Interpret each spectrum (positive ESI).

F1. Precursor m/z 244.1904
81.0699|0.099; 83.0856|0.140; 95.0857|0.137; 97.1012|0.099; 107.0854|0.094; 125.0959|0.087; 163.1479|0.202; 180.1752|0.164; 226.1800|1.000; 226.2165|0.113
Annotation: Likely formula C13H25NO3 ([M+H]+, ion C13H26NO3+). Likely class: Fatty Acyls. Confidence 0.95. Elutes at 5.1 min.
Candidates for C13H25NO3 [M+H]+, with the chance of each: 13-amino-13-oxotridecanoic acid, NC(=O)CCCCCCCCCCCC(=O)O (in silico): 0.21; not listed: 0.79
Peaks: 81.0699: C6H9+; 83.0856: C6H11+; 95.0857: C7H11+; 97.1012: C7H13+; 107.0854: C8H11+; 125.0959: C8H13O+; 163.1479: C12H19+; 180.1752: C12H22N+; 226.1800: C13H24NO2+

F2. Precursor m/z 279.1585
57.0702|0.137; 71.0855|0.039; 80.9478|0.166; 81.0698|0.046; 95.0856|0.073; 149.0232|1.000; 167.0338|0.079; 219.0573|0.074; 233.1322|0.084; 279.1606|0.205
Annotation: Likely formula C16H22O4 ([M+H]+, ion C16H23O4+). Likely class: Benzene and substituted derivatives. Confidence 0.92. Elutes at 5.3 min.
Candidates for C16H22O4 [M+H]+, with the chance of each: Dibutyl phthalate, CCCCOC(=O)c1ccccc1C(=O)OCCCC: 0.13; Diisobutyl phthalate, CC(C)COC(=O)c1ccccc1C(=O)OCC(C)C: 0.05; O=C1CCC2(CC1)OOC1(O2)C2CC3CC(C2)CC1C3: 0.04; MEHP, CCCCC(CC)COC(=O)c1ccccc1C(=O)O: 0.03; not listed: 0.75
Peaks: 57.0702: C4H9+; 81.0698: C6H9+; 95.0856: C7H11+; 149.0232: C8H5O3+; 167.0338: C8H7O4+; 279.1606: precursor

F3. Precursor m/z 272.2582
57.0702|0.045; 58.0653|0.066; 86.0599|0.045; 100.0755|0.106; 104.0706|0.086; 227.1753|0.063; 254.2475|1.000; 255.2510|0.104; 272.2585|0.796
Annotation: Likely formula C16H33NO2 ([M+H]+, ion C16H34NO2+). Confidence 0.79. Elutes at 5.3 min.
Candidates for C16H33NO2 [M+H]+, with the chance of each: CCCCCCCCCCCCN1CCOC(O)C1 (in silico): 0.11; not listed: 0.89
Peaks: 57.0702: C4H9+; 58.0653: C3H8N+; 86.0599: C4H8NO+; 100.0755: C5H10NO+; 104.0706: C4H10NO2+; 254.2475: C16H32NO+; 272.2585: precursor

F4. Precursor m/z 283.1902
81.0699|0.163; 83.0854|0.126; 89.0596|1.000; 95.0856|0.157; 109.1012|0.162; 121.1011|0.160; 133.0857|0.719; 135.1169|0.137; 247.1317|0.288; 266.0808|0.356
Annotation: Likely formula C16H26O4 ([M+H]+, ion C16H27O4+). Confidence 0.93. Elutes at 5.4 min.
Peaks: 81.0699: C6H9+; 83.0854: C6H11+; 95.0856: C7H11+; 109.1012: C8H13+; 121.1011: C9H13+; 135.1169: C10H15+

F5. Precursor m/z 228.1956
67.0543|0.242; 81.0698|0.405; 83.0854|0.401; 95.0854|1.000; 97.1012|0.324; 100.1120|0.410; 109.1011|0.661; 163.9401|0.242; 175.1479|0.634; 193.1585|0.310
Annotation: The ion is C13H26NO2+. Confidence 1.00. Elutes at 5.4 min.
Peaks: 67.0543: C5H7+; 81.0698: C6H9+; 83.0854: C6H11+; 95.0854: C7H11+; 97.1012: C7H13+; 100.1120: C6H14N+; 109.1011: C8H13+; 175.1479: C13H19+; 193.1585: C13H21O+

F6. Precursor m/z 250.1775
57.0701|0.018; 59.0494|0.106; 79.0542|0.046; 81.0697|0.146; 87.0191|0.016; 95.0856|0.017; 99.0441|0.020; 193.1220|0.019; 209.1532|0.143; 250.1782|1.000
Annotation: The ion is C13H25NNaO2+. This ion alone may not settle the call. Confidence 0.98. Elutes at 5.8 min.
Peaks: 57.0701: C4H9+; 59.0494: C3H7O+; 79.0542: C6H7+; 81.0697: C6H9+; 95.0856: C7H11+; 99.0441: C5H7O2+; 209.1532: C13H21O2+; 250.1782: precursor

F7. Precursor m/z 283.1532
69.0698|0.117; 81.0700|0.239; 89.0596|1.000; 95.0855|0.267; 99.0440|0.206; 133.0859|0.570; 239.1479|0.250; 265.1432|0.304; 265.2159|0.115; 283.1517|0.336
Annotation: The ion is C15H23O5+. Confidence 0.99. Elutes at 5.8 min.
Peaks: 69.0698: C5H9+; 81.0700: C6H9+; 89.0596: C4H9O2+; 95.0855: C7H11+; 99.0440: C5H7O2+; 133.0859: C6H13O3+; 265.1432: C15H21O4+; 283.1517: precursor

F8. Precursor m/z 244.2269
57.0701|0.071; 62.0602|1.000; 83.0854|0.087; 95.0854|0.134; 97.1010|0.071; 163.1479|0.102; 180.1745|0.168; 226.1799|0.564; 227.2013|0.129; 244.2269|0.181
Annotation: N-acylethanolamine; NAE 12:0; C14H29NO2; [M+H]+. Elutes at 5.9 min.
Peaks: 57.0701: C4H9+; 62.0602: C2H8NO+; 83.0854: C6H11+; 95.0854: C7H11+; 97.1010: C7H13+; 163.1479: C12H19+; 180.1745: C12H22N+; 227.2013: C14H27O2+; 244.2269: precursor

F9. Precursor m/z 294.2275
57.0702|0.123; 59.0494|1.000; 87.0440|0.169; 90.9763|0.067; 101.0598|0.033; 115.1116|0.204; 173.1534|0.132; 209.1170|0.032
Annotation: Likely formula C14H28O5 ([M+NH4]+, ion C14H32NO5+). Confidence 0.96. Elutes at 5.9 min.
Peaks: 57.0702: C4H9+; 59.0494: C3H7O+; 87.0440: C4H7O2+; 115.1116: C7H15O+; 173.1534: C10H21O2+

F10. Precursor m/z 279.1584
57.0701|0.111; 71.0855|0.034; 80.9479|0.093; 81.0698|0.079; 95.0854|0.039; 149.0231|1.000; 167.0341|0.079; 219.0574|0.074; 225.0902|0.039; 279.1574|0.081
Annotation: Likely formula C16H22O4 ([M+H]+, ion C16H23O4+). Likely class: Benzene and substituted derivatives. Confidence 0.92. Elutes at 6.0 min.
Candidates for C16H22O4 [M+H]+, with the chance of each: Dibutyl phthalate, CCCCOC(=O)c1ccccc1C(=O)OCCCC: 0.13; Diisobutyl phthalate, CC(C)COC(=O)c1ccccc1C(=O)OCC(C)C: 0.05; O=C1CCC2(CC1)OOC1(O2)C2CC3CC(C2)CC1C3: 0.04; MEHP, CCCCC(CC)COC(=O)c1ccccc1C(=O)O: 0.03; not listed: 0.75
Peaks: 57.0701: C4H9+; 81.0698: C6H9+; 149.0231: C8H5O3+; 167.0341: C8H7O4+; 279.1574: precursor

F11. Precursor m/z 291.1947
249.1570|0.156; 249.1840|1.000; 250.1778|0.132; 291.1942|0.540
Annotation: The ion is C18H27O3+. Confidence 0.98. Elutes at 6.2 min.
Peaks: 249.1840: C16H25O2+; 291.1942: precursor

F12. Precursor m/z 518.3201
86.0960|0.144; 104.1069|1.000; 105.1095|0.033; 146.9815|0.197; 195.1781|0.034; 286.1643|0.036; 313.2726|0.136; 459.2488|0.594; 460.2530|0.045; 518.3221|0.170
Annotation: [M+Na]+ of LPC 16:0, C24H50NO7P; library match, given at the level the spectrum supports. Elutes at 6.5 min.
Peaks: 86.0960: C5H12N+; 104.1069: C5H14NO+; 146.9815: C2H5NaO4P+; 313.2726: C19H37O3+; 459.2488: C21H41NaO7P+; 518.3221: precursor

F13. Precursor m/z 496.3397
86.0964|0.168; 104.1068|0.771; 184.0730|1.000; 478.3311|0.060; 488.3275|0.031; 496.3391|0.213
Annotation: Level 3: LPC 16:0 | C24H50NO7P | [M+H]+. Elutes at 6.5 min.
Peaks: 86.0964: C5H12N+; 104.1068: C5H14NO+; 184.0730: C5H15NO4P+; 496.3391: precursor

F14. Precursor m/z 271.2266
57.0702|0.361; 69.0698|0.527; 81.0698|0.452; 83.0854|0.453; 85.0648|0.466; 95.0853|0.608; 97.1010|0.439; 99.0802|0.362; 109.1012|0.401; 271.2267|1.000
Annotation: Level 3: related to the [M+H-H2O]+ ion of 8-hydroxy-8-(3-octyloxiran-2-yl)octanoic acid, CCCCCCCCC1OC1C(O)CCCCCCC(=O)O, with -C2H2 (-26.0157 Da). 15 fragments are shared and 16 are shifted. That gives C16H31O3+. Treat the relationship as a lead only. Elutes at 6.6 min.
Peaks: 57.0702: C4H9+; 69.0698: C5H9+; 81.0698: C6H9+; 83.0854: C6H11+; 85.0648: C5H9O+; 95.0853: C7H11+; 97.1010: C7H13+; 99.0802: C6H11O+; 109.1012: C8H13+; 271.2267: precursor

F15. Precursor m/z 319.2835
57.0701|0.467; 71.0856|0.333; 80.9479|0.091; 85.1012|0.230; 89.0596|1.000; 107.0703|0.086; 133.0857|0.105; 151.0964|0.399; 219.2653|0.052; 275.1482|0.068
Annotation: [M+H]+, C18H38O4, C(COCCO)OCCOCCCCCCCCCCCC, Triethylene Glycol Monododecyl Ether [level 2] Branching and double-bond position are not determined by this spectrum. Elutes at 6.7 min.
Peaks: 57.0701: C4H9+; 71.0856: C5H11+; 85.1012: C6H13+; 107.0703: C4H11O3+; 151.0964: C6H15O4+

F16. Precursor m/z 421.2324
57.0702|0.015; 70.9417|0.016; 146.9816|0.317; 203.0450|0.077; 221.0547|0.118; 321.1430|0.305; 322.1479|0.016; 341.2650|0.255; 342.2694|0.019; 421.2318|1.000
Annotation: Likely formula C18H39O7P ([M+Na]+, ion C18H39NaO7P+). Likely class: Organic phosphoric acids and derivatives. Confidence 0.96. Elutes at 6.7 min.
Candidates for C18H39O7P [M+Na]+, with the chance of each: Tri(butoxyethyl)phosphate, CCCCOCCOP(=O)(OCCOCCCC)OCCOCCCC: 0.17; not listed: 0.83
Peaks: 57.0702: C4H9+; 146.9816: C2H5NaO4P+; 203.0450: C6H13NaO4P+; 221.0547: C6H15NaO5P+; 321.1430: C12H27NaO6P+; 341.2650: C18H38NaO4+; 421.2318: precursor

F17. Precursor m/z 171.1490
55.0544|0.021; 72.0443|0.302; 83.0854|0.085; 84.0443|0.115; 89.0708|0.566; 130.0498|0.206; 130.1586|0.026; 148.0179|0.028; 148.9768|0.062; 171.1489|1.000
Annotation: Likely formula C9H18N2O ([M+H]+, ion C9H19N2O+). Confidence 0.91. Elutes at 6.8 min.
Candidates for C9H18N2O [M+H]+, with the chance of each: 3-Cyclohexyl-1,1-dimethylurea, CN(C)C(=O)NC1CCCCC1: 0.14; not listed: 0.86
Peaks: 72.0443: C3H6NO+; 83.0854: C6H11+; 84.0443: C4H6NO+; 89.0708: C3H9N2O+; 171.1489: precursor

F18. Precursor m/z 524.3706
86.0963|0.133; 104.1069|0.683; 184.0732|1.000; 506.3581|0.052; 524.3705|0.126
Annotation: Lipid: LPC 18:0 (C26H54NO7P, [M+H]+). Elutes at 7.1 min.
Peaks: 86.0963: C5H12N+; 104.1069: C5H14NO+; 184.0732: C5H15NO4P+; 506.3581: C26H53NO6P+; 524.3705: precursor

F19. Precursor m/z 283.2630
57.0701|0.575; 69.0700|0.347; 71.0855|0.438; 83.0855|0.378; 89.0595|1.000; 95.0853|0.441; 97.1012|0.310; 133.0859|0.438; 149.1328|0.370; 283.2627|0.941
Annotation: The ion is C18H35O2+. Likely class: Fatty Acyls. Confidence 1.00. Elutes at 7.2 min.
Peaks: 57.0701: C4H9+; 69.0700: C5H9+; 71.0855: C5H11+; 83.0855: C6H11+; 95.0853: C7H11+; 97.1012: C7H13+; 149.1328: C11H17+; 283.2627: precursor

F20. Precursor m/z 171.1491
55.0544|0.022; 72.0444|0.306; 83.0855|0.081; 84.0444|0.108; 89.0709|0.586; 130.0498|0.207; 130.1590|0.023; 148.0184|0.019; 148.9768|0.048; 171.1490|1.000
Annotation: Likely formula C9H18N2O ([M+H]+, ion C9H19N2O+). Confidence 0.92. Elutes at 7.2 min.
Candidates for C9H18N2O [M+H]+, with the chance of each: 3-Cyclohexyl-1,1-dimethylurea, CN(C)C(=O)NC1CCCCC1: 0.14; not listed: 0.86
Peaks: 72.0444: C3H6NO+; 83.0855: C6H11+; 84.0444: C4H6NO+; 89.0709: C3H9N2O+; 171.1490: precursor

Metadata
Acquired on: Q Exactive
Run type: blank
Method: C18 positive ESI Q Exactive Plus
Data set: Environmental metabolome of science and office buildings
